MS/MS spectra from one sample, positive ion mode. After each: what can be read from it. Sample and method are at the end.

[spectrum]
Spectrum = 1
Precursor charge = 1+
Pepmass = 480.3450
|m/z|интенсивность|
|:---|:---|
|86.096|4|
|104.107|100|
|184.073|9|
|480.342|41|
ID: Ion formula C24H51NO6P+; adduct and structure open. Likely class: Glycerophospholipids.
Fragment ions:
86.096 C5H12N+
104.107 C5H14NO+
184.073 C5H15NO4P+
480.342 precursor

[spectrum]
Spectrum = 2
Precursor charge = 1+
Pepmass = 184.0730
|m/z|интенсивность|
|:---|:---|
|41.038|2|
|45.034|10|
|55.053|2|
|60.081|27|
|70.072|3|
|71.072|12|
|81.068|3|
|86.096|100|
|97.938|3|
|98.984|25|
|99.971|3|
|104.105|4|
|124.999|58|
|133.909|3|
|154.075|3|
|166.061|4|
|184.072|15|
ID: Ion formula C5H15NO4P+; adduct and structure open.
Fragment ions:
45.034 C2H5O+
60.081 C3H10N+
86.096 C5H12N+
98.984 H4O4P+
124.999 C2H6O4P+
184.072 precursor

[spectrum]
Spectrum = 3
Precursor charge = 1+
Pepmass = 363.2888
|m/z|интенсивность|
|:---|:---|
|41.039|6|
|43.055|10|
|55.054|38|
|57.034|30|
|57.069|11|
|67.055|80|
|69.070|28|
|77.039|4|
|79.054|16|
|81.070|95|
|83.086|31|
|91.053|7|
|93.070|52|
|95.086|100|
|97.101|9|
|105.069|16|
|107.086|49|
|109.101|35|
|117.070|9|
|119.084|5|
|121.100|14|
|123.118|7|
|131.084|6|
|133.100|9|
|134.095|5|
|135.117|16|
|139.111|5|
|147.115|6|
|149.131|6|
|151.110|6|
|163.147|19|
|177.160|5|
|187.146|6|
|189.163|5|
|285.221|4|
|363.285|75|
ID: Unassigned.

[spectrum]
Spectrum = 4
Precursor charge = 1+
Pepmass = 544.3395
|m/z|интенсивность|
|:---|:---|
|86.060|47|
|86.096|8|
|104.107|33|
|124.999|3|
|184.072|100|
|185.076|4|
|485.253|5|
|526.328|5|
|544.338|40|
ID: [M+H]+ of LPC 20:4, C28H50NO7P (rule-based lipid annotation).
Fragment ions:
86.060 C4H8NO+
86.096 C5H12N+
104.107 C5H14NO+
184.072 C5H15NO4P+
526.328 C28H49NO6P+
544.338 precursor

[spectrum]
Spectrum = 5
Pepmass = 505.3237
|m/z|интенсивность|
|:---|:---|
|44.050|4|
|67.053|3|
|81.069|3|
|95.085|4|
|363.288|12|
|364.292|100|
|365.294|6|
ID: Unassigned.

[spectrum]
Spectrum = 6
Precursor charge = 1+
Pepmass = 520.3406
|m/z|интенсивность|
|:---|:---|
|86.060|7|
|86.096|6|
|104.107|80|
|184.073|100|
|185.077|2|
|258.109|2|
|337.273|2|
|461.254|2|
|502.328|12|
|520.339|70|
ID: LPC 18:2, C26H50NO7P, [M+H]+; lysophosphatidylcholine by its class-specific fragments.
Fragment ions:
86.060 C4H8NO+
86.096 C5H12N+
104.107 C5H14NO+
184.073 C5H15NO4P+
502.328 C26H49NO6P+
520.339 precursor

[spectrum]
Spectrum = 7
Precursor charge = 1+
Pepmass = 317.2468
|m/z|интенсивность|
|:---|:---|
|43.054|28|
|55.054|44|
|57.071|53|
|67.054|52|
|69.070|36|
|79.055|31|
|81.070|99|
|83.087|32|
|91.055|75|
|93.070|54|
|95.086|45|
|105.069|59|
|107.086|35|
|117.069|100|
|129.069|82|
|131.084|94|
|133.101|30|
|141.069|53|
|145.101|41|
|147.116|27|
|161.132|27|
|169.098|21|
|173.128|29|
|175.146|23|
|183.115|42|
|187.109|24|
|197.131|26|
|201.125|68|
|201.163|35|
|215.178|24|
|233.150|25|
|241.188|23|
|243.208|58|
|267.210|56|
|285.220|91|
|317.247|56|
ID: Ion formula C21H33O2+; adduct and structure open.
Fragment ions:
43.054 C3H7+
55.054 C4H7+
57.071 C4H9+
67.054 C5H7+
69.070 C5H9+
79.055 C6H7+
81.070 C6H9+
93.070 C7H9+
95.086 C7H11+
105.069 C8H9+
107.086 C8H11+
117.069 C9H9+
129.069 C10H9+
131.084 C10H11+
133.101 C10H13+
141.069 C11H9+
145.101 C11H13+
147.116 C11H15+
161.132 C12H17+
201.163 C15H21+
267.210 C20H27+
285.220 C20H29O+
317.247 precursor

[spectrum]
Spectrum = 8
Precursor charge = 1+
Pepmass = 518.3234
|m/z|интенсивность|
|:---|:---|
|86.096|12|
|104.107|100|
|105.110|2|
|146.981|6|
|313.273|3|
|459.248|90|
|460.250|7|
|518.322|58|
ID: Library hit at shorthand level: LPC 16:0 | C24H50NO7P | [M+Na]+. (lysophosphatidylcholine).
Fragment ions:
86.096 C5H12N+
104.107 C5H14NO+
146.981 C2H5NaO4P+
313.273 C19H37O3+
459.248 C21H41NaO7P+
518.322 precursor

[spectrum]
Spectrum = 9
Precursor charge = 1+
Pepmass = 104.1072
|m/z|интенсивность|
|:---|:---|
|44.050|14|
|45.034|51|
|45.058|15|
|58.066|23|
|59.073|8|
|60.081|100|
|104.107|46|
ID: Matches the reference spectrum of Choline. Formula C5H14NO, ion [M]+, structure C[N+](C)(C)CCO. Compound class: Organic nitrogen compounds > Organonitrogen compounds. Possibly an in-source product of scan 8.
Fragment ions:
44.050 C2H6N+
45.034 C2H5O+
58.066 C3H8N+ dimethyliminium
60.081 C3H10N+ protonated trimethylamine
104.107 precursor

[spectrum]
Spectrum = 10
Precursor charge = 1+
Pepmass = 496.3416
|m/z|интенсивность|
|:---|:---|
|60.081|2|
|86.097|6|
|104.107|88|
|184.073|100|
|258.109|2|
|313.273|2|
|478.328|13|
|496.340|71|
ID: LPC 16:0, C24H50NO7P, [M+H]+; lysophosphatidylcholine by its class-specific fragments. Branching and the place of the chain on the backbone are not determined.
Fragment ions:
86.097 C5H12N+
104.107 C5H14NO+
184.073 C5H15NO4P+
478.328 C24H49NO6P+
496.340 precursor

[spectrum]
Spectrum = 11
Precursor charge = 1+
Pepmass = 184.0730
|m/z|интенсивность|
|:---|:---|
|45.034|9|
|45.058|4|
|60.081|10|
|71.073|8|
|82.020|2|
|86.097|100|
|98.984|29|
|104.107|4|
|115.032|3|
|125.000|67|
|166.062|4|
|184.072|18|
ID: Ion formula C5H15NO4P+; adduct and structure open.
Fragment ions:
60.081 C3H10N+
86.097 C5H12N+
98.984 H4O4P+
125.000 C2H6O4P+
184.072 precursor

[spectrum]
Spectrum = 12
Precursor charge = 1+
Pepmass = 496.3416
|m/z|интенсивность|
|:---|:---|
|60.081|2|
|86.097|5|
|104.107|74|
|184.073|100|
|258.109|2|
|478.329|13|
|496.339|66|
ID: Lipid: LPC 16:0 (C24H50NO7P, [M+H]+).
Fragment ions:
86.097 C5H12N+
104.107 C5H14NO+
184.073 C5H15NO4P+
478.329 C24H49NO6P+
496.339 precursor

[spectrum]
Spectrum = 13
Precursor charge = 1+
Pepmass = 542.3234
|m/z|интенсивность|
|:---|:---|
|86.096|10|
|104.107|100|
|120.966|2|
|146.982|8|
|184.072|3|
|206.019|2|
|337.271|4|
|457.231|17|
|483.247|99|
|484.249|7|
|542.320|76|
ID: Likely formula C26H50NO7P ([M+Na]+, ion C26H50NNaO7P+). Likely class: Glycerophospholipids.
Fragment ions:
86.096 C5H12N+
104.107 C5H14NO+
146.982 C2H5NaO4P+
337.271 C19H38NaO3+
457.231 C21H39NaO7P+
483.247 C23H41NaO7P+
542.320 precursor

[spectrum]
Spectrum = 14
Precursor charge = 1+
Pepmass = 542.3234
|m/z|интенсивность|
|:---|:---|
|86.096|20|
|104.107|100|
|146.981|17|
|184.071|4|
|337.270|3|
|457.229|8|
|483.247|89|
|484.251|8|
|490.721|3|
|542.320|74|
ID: Likely formula C26H50NO7P ([M+Na]+, ion C26H50NNaO7P+). Likely class: Glycerophospholipids.
Fragment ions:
86.096 C5H12N+
104.107 C5H14NO+
146.981 C2H5NaO4P+
483.247 C23H41NaO7P+
542.320 precursor

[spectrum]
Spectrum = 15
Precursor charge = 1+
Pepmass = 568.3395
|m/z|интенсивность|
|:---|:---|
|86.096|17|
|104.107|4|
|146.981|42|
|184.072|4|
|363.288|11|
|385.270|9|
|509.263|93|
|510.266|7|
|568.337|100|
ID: Lipid LPC 20:3 (C28H52NO7P, [M+Na]+); chains and positions are not fixed.
Fragment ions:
86.096 C5H12N+
104.107 C5H14NO+
146.981 C2H5NaO4P+
363.288 C23H39O3+
509.263 C25H43NaO7P+
568.337 precursor

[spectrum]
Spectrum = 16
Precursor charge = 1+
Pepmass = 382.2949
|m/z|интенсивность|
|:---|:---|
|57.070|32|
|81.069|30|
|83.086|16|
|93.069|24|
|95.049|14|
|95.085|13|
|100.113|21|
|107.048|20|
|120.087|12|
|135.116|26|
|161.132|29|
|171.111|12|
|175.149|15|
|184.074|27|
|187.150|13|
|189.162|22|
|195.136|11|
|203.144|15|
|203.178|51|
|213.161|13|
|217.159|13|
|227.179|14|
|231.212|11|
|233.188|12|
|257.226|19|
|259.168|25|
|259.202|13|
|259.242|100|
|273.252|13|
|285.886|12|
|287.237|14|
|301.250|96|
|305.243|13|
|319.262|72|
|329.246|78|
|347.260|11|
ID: Likely formula C22H36O4 ([M+NH4]+, ion C22H40NO4+).
Fragment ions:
57.070 C4H9+
81.069 C6H9+
83.086 C6H11+
95.049 C6H7O+
95.085 C7H11+
107.048 C7H7O+
135.116 C10H15+
161.132 C12H17+
203.178 C15H23+
257.226 C19H29+
259.242 C19H31+
287.237 C20H31O+
319.262 C21H35O2+
329.246 C22H33O2+

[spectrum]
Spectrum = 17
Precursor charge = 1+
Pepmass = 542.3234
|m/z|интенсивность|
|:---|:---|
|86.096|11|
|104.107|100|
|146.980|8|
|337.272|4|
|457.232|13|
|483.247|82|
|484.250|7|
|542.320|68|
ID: Likely formula C26H50NO7P ([M+Na]+, ion C26H50NNaO7P+). Likely class: Glycerophospholipids.
Fragment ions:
86.096 C5H12N+
104.107 C5H14NO+
457.232 C21H39NaO7P+
483.247 C23H41NaO7P+
542.320 precursor

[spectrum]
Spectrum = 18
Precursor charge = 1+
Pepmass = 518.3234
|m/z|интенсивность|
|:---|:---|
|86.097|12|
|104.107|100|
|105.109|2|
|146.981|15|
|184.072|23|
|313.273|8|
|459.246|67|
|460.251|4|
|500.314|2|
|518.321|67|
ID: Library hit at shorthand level: LPC 16:0 | C24H50NO7P | [M+Na]+. (lysophosphatidylcholine).
Fragment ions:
86.097 C5H12N+
104.107 C5H14NO+
146.981 C2H5NaO4P+
313.273 C19H37O3+
459.246 C21H41NaO7P+
518.321 precursor

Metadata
Source: Homo sapiens
Mass spectrometer: 6545 Q-TOF LC/MS
Study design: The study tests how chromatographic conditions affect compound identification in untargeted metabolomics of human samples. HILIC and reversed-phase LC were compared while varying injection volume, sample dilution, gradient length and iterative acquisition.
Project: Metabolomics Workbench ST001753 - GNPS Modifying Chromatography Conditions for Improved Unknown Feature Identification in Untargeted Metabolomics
